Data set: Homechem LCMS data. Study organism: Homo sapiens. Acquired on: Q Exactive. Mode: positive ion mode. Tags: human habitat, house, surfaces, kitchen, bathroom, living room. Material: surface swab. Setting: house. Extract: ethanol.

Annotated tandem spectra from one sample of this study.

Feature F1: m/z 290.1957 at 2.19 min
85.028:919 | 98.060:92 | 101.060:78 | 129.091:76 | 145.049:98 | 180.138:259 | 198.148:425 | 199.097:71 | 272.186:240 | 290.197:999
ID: [M+H]+ of CAR 7:0;O, C14H27NO5 (rule-based lipid annotation).
Peak formulas, by exact mass: m/z 85.028 C4H5O2+; m/z 98.060 C5H8NO+; m/z 101.060 C5H9O2+; m/z 129.091 C7H13O2+; m/z 145.049 C6H9O4+; m/z 180.138 C11H18NO+; m/z 198.148 C11H20NO2+; m/z 272.186 C14H26NO4+; m/z 290.197 C14H28NO5+ precursor

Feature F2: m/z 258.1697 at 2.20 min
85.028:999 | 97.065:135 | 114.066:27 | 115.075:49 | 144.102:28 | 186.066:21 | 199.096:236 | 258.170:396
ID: Fragments are those of a acylcarnitine. Mass fits CAR 6:1, C13H23NO4, as [M+H]+. The chain is known only by its carbons and double bonds.
Peak formulas, by exact mass: m/z 85.028 C4H5O2+; m/z 97.065 C6H9O+; m/z 115.075 C6H11O2+; m/z 199.096 C10H15O4+; m/z 258.170 C13H24NO4+ precursor

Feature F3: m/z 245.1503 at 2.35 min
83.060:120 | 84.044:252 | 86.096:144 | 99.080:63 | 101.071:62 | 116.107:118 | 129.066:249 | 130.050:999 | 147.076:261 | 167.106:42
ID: [M+H]+ of C11H20N2O4; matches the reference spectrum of CCCCCC(=O)NC(CCC(N)=O)C(=O)O.
Peak formulas, by exact mass: m/z 83.060 C4H7N2+; m/z 84.044 C4H6NO+; m/z 86.096 C5H12N+; m/z 99.080 C6H11O+ from *C(=O)CCCCC; m/z 101.071 C4H9N2O+; m/z 116.107 C6H14NO+ from *NC(=O)CCCCC; m/z 129.066 C5H9N2O2+; m/z 130.050 C5H8NO3+ from *C(CCC(N)=O)C(=O)O; m/z 147.076 C5H11N2O3+ from *NC(CCC(N)=O)C(=O)O

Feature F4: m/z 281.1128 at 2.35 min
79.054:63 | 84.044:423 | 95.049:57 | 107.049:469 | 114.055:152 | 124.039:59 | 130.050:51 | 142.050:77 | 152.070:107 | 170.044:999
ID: C13H17N2O5+; most likely C13H16N2O5 as [M+H]+. No structure assigned. Likely class: Carboxylic acids and derivatives.
Peak formulas, by exact mass: m/z 79.054 C6H7+; m/z 84.044 C4H6NO+; m/z 95.049 C6H7O+; m/z 107.049 C7H7O+; m/z 114.055 C5H8NO2+; m/z 124.039 C6H6NO2+; m/z 130.050 C5H8NO3+; m/z 142.050 C6H8NO3+; m/z 152.070 C8H10NO2+; m/z 170.044 C7H8NO4+
Structure candidates for C13H16N2O5 [M+H]+, most likely first: 5-amino-5-oxo-2-[(2-phenoxyacetyl)amino]pentanoic acid, NC(=O)CCC(NC(=O)COc1ccccc1)C(=O)O (in silico) (22%); not listed (78%)

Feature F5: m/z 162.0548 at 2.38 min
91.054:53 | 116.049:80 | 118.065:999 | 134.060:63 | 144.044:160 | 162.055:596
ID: Indole-3-carboxylic acid, C9H7NO2, [M+H]+, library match (level 2). SMILES c1cccc2[nH]cc(C(=O)O)c12 Regioisomers cannot be ruled out by MS2. (Indoles and derivatives).
Peak formulas, by exact mass: m/z 91.054 C7H7+; m/z 116.049 C8H6N+; m/z 118.065 C8H8N+; m/z 134.060 C8H8NO+; m/z 144.044 C9H6NO+; m/z 162.055 C9H8NO2+ precursor

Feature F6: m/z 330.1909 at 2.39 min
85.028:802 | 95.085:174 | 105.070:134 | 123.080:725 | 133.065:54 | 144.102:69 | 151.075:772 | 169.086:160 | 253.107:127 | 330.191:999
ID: CAR 9:2;O2, C16H27NO6, [M+H]+; acylcarnitine by its class-specific fragments.
Peak formulas, by exact mass: m/z 85.028 C4H5O2+; m/z 95.085 C7H11+; m/z 105.070 C8H9+; m/z 123.080 C8H11O+; m/z 133.065 C9H9O+; m/z 144.102 C7H14NO2+; m/z 151.075 C9H11O2+; m/z 169.086 C9H13O3+; m/z 253.107 C13H17O5+; m/z 330.191 C16H28NO6+ precursor

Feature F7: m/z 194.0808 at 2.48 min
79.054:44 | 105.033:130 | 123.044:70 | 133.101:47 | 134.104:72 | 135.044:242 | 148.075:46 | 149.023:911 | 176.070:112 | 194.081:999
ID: C10H12NO3+; most likely C10H11NO3 as [M+H]+. No structure assigned. Likely class: Benzene and substituted derivatives.
Peak formulas, by exact mass: m/z 79.054 C6H7+; m/z 105.033 C7H5O+; m/z 123.044 C7H7O2+; m/z 135.044 C8H7O2+; m/z 148.075 C9H10NO+; m/z 149.023 C8H5O3+; m/z 176.070 C10H10NO2+; m/z 194.081 C10H12NO3+ precursor

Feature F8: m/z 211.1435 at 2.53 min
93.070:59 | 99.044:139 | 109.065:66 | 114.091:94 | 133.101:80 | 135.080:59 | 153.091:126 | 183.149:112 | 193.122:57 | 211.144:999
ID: C11H19N2O2+; most likely C11H18N2O2 as [M+H]+. No structure assigned.
Peak formulas, by exact mass: m/z 93.070 C7H9+; m/z 99.044 C5H7O2+; m/z 109.065 C7H9O+; m/z 114.091 C6H12NO+; m/z 133.101 C10H13+; m/z 153.091 C9H13O2+; m/z 183.149 C10H19N2O+; m/z 211.144 C11H19N2O2+ precursor
